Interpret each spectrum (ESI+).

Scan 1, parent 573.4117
573.4121	100	precursor
365.2295	5	C19H34NaO5+
364.2183	3
363.2141	43	C19H32NaO5+
338.2383	5
337.2346	77	C18H34NaO4+
259.1658	3
129.0521	3
127.0364	16	C4H8NaO3+
Call: Ion C33H58NaO6+, likely [M+Na]+ of C33H58O6; structure open. Another ion of the same compound would help confirm this. Confidence 0.91. RT 20.7 min.

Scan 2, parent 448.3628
382.8541	4
324.9121	4
283.7536	4
171.1378	100	C10H19O2+
159.9120	4
154.1168	8
133.1012	5	C10H13+
65.0787	5
61.0687	4
Call: Ion formula C24H50NO6+; adduct and structure open. Confidence 0.99. RT 20.9 min.

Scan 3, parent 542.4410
315.1919	3
199.1691	9	C12H23O2+
193.1585	100	C13H21O+
185.1533	18	C11H21O2+
175.1479	71	C13H19+
135.1167	30	C10H15+
133.1010	20	C10H13+
119.0853	6	C9H11+
107.0853	3
95.0851	2
Call: The ion is best explained as C31H60NO6+. RT 21.1 min.

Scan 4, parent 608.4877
219.1741	13	C15H23O+
201.1637	24	C15H21+
193.1585	100	C13H21O+
175.1480	60	C13H19+
161.1323	22	C12H17+
159.1168	7	C12H15+
145.1011	9	C11H13+
135.1167	31	C10H15+
133.1010	20	C10H13+
119.0854	11	C9H11+
Call: Level 4: C36H62O6 | [M+NH4]+. RT 21.1 min.

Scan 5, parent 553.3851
553.3858	88	precursor
319.2145	2
318.2119	20
317.2085	100	C18H30NaO3+
259.1667	2
Call: Ion formula C33H54NaO5+; adduct and structure open. Another ion of the same compound would help confirm this. Confidence 0.95. RT 21.5 min.

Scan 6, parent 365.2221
365.2221	27	precursor
350.1987	20	C22H26N2O2+•
266.1005	36
265.0971	53	C16H13N2O2+
253.0971	100	C15H13N2O2+
252.0894	81	C15H12N2O2+•
251.0815	64	C15H11N2O2+
238.0733	9
235.0863	4
71.0854	2
Call: Ion C23H29N2O2+, likely [M+H]+ of C23H28N2O2; structure open. Likely class: Anthracenes. Confidence 0.99. RT 21.5 min.
Structure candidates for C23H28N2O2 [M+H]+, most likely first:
- 1-(methylamino)-4-(octylamino)anthracene-9,10-dione, CCCCCCCCNc1ccc(NC)c2c1C(=O)c1ccccc1C2=O: 47%
- 1-(2-ethylhexylamino)-4-(methylamino)anthracene-9,10-dione, CCCCC(CC)CNc1ccc(NC)c2c1C(=O)c1ccccc1C2=O: 18%
- none of these: 35%

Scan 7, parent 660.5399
239.1487	9	C10H23O6+
201.1632	3
193.1584	100	C13H21O+
175.1479	60	C13H19+
135.1166	36	C10H15+
133.1009	22	C10H13+
133.0861	11
119.0852	8	C9H11+
107.0851	3
89.0594	9
Call: Precursor ion composition C37H74NO8+; no structure assigned. RT 21.7 min.

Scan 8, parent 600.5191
194.1617	3
193.1585	100	C13H21O+
175.1480	61	C13H19+
151.0963	5	C6H15O4+
135.1167	29	C10H15+
133.1010	18	C10H13+
119.0854	7	C9H11+
107.0853	3
89.0593	2
Call: Ion C35H70NO6+; neutral C35H66O6, RDBE 3; structure open. RT 21.8 min.

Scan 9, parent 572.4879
219.1733	2
193.1585	100	C13H21O+
175.1479	64	C13H19+
151.0964	8	C6H15O4+
135.1167	33	C10H15+
133.1010	19	C10H13+
119.0851	6	C9H11+
107.0854	2
89.0596	3
Call: Tentative composition C33H66NO6+. Another ion of the same compound would help confirm this. Confidence 0.83. RT 21.8 min.

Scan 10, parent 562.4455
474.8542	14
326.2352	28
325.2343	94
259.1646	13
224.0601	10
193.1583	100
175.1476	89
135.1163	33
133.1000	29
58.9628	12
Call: Unassigned. RT 21.8 min.

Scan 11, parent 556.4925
285.2213	5	C20H29O+
194.1619	4
193.1586	100	C13H21O+
176.1513	3
175.1481	64	C13H19+
163.1117	3
161.1325	3
135.1167	29	C10H15+
133.1010	19	C10H13+
119.0854	6	C9H11+
Call: C33H66NO5+ fits the precursor and fragments; [M+NH4]+ of C33H62O5. Structure not assigned. RT 21.9 min.

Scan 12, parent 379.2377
379.2369	11	precursor
361.2280	2
323.1658	2
322.1628	20
321.1596	79	C20H21N2O2+ loss of C4H10
309.1560	21
308.1518	100	C19H20N2O2+•
295.1568	2
252.0848	6
251.0814	49	C15H11N2O2+
Call: Ion C24H31N2O2+, likely [M+H]+ of C24H30N2O2; structure open. Likely class: Anthracenes. Confidence 0.99. RT 21.9 min.
Structure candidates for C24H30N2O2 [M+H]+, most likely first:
- 1,4-bis(pentylamino)anthracene-9,10-dione, CCCCCNc1ccc(NCCCCC)c2c1C(=O)c1ccccc1C2=O: 48%
- 1,4-bis(3-methylbutylamino)anthracene-9,10-dione, CC(C)CCNc1ccc(NCCC(C)C)c2c1C(=O)c1ccccc1C2=O: 5%
- 1,4-bis(2-methylbutylamino)anthracene-9,10-dione, CCC(C)CNc1ccc(NCC(C)CC)c2c1C(=O)c1ccccc1C2=O: 4%
- 1,5-bis(pentylamino)anthracene-9,10-dione, CCCCCNc1cccc2c1C(=O)c1cccc(NCCCCC)c1C2=O: 3%
- none of these: 40%

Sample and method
Source given for the study: environmental samples
Acquired on: Q Exactive
Preparation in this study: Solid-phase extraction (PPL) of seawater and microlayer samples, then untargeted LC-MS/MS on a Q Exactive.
Run details: material: filter; extract: solid-phase extraction (PPL); setting: seaspray mesocosm
Title: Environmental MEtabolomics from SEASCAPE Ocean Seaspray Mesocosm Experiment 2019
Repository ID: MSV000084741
